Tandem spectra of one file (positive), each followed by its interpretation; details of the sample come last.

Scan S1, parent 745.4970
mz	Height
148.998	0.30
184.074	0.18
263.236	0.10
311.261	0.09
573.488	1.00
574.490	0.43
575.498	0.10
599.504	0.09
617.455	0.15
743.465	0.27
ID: Likely formula C40H73O10P ([M+H]+, ion C40H74O10P+). Likely class: Glycerophospholipids. (p = 0.92). Retention 510 s.
Peaks: 184.074 C9H12O4+•; 263.236 C18H31O+; 573.488 C37H65O4+; 599.504 C39H67O4+; 617.455 C34H66O7P+

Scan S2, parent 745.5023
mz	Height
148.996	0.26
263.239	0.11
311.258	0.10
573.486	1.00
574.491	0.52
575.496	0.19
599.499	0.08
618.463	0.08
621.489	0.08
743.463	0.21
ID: Likely formula C40H73O10P ([M+H]+, ion C40H74O10P+). Likely class: Glycerophospholipids. (p = 0.93). Retention 482 s.
Peaks: 311.258 C19H35O3+; 573.486 C37H65O4+; 621.489 C34H70O7P+

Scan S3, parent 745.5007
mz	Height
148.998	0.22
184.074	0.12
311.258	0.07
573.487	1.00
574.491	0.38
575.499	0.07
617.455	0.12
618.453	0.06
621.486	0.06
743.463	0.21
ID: Likely formula C40H73O10P ([M+H]+, ion C40H74O10P+). Likely class: Glycerophospholipids. (p = 0.92). Retention 518 s.
Peaks: 184.074 C9H12O4+•; 311.258 C19H35O3+; 573.487 C37H65O4+; 617.455 C34H66O7P+; 621.486 C34H70O7P+

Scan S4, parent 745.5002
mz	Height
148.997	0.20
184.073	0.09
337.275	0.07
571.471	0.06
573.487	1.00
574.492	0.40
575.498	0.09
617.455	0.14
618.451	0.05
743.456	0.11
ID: Likely formula C40H73O10P ([M+H]+, ion C40H74O10P+). (p = 0.92). Retention 496 s.
Peaks: 337.275 C21H37O3+; 571.471 C37H63O4+; 573.487 C37H65O4+; 617.455 C34H66O7P+

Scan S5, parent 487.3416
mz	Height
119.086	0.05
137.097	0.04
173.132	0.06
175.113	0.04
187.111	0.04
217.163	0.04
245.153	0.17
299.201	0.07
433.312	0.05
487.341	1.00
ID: The ion is C30H47O5+. Likely class: Prenol lipids. (p = 1.00). Retention 287 s.
Peaks: 119.086 C9H11+; 137.097 C9H13O+; 173.132 C13H17+; 187.111 C13H15O+; 245.153 C16H21O2+; 299.201 C20H27O2+; 433.312 C30H41O2+; 487.341 precursor

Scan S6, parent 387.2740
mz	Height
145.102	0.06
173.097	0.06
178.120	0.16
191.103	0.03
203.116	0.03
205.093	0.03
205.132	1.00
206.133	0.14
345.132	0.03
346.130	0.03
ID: The ion is C20H36N4NaO2+. (p = 0.98). Retention 250 s.
Peaks: 145.102 C11H13+; 178.120 C9H17NNaO+; 205.132 C10H18N2NaO+

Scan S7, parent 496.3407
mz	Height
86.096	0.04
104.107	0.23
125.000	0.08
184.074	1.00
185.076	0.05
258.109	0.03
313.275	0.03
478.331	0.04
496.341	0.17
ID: lysophosphatidylcholine; LPC 16:0; C24H50NO7P; [M+H]+. Retention 423 s.
Peaks: 86.096 C5H12N+; 104.107 C5H14NO+; 125.000 C2H6O4P+; 184.074 C5H15NO4P+; 496.341 precursor

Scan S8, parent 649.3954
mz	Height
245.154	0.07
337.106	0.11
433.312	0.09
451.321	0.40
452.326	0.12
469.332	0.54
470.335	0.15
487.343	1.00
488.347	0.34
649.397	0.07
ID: Likely formula C36H56O10 ([M+H]+, ion C36H57O10+). (p = 0.94). Retention 294 s.
Peaks: 245.154 C16H21O2+; 337.106 C20H17O5+; 451.321 C30H43O3+; 469.332 C30H45O4+; 487.343 C30H47O5+; 649.397 precursor

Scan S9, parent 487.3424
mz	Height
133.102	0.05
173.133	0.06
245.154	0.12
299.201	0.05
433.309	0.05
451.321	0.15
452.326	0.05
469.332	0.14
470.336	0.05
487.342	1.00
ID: The ion is C30H47O5+. (p = 1.00). Retention 293 s.
Peaks: 133.102 C10H13+; 173.133 C13H17+; 245.154 C16H21O2+; 299.201 C20H27O2+; 433.309 C30H41O2+; 451.321 C30H43O3+; 469.332 C30H45O4+; 487.342 precursor

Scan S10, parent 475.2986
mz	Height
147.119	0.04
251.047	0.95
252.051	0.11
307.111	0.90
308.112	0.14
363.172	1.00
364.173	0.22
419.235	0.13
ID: Likely formula C28H43O4P ([M+H]+, ion C28H44O4P+). (p = 0.90). Retention 504 s.
Peaks: 251.047 C12H12O4P+; 363.172 C20H28O4P+; 419.235 C24H36O4P+
Chance of each structure for C28H43O4P [M+H]+: bis(2,4-ditert-butylphenyl) hydrogen phosphate, CC(C)(C)c1ccc(OP(=O)(O)Oc2ccc(C(C)(C)C)cc2C(C)(C)C)c(C(C)(C)C)c1, p=30%; bis(2,6-ditert-butylphenyl) hydrogen phosphate, CC(C)(C)c1cccc(C(C)(C)C)c1OP(=O)(O)Oc1c(C(C)(C)C)cccc1C(C)(C)C, p=7%; CC(C)(C)CC(C)(C)c1ccc(OP(=O)(O)Oc2ccc(C(C)(C)CC(C)(C)C)cc2)cc1, p=4%; bis(3,5-ditert-butylphenyl) hydrogen phosphate, CC(C)(C)c1cc(OP(=O)(O)Oc2cc(C(C)(C)C)cc(C(C)(C)C)c2)cc(C(C)(C)C)c1, p=3%; other, p=56%

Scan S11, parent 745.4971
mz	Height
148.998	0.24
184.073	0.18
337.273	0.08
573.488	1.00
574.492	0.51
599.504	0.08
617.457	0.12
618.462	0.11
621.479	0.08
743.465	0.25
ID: Likely formula C40H73O10P ([M+H]+, ion C40H74O10P+). (p = 0.93). Retention 521 s.
Peaks: 184.073 C9H12O4+•; 337.273 C21H37O3+; 573.488 C37H65O4+; 574.492 C37H66O4+•; 599.504 C39H67O4+; 617.457 C34H66O7P+

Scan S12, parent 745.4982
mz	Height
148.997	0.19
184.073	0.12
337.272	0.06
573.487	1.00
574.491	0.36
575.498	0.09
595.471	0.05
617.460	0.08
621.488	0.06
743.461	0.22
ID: Likely formula C40H73O10P ([M+H]+, ion C40H74O10P+). Likely class: Glycerophospholipids. (p = 0.92). Retention 509 s.
Peaks: 184.073 C9H12O4+•; 337.272 C21H37O3+; 573.487 C37H65O4+; 621.488 C34H70O7P+

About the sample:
Source given for the study: food metagenome
Instrument: maXis
Sample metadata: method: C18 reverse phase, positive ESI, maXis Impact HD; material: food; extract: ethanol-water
Data set: GFOP - Food - Plate1-26;28
Tags: Food, Global FoodOmics, GFOP, Beverage
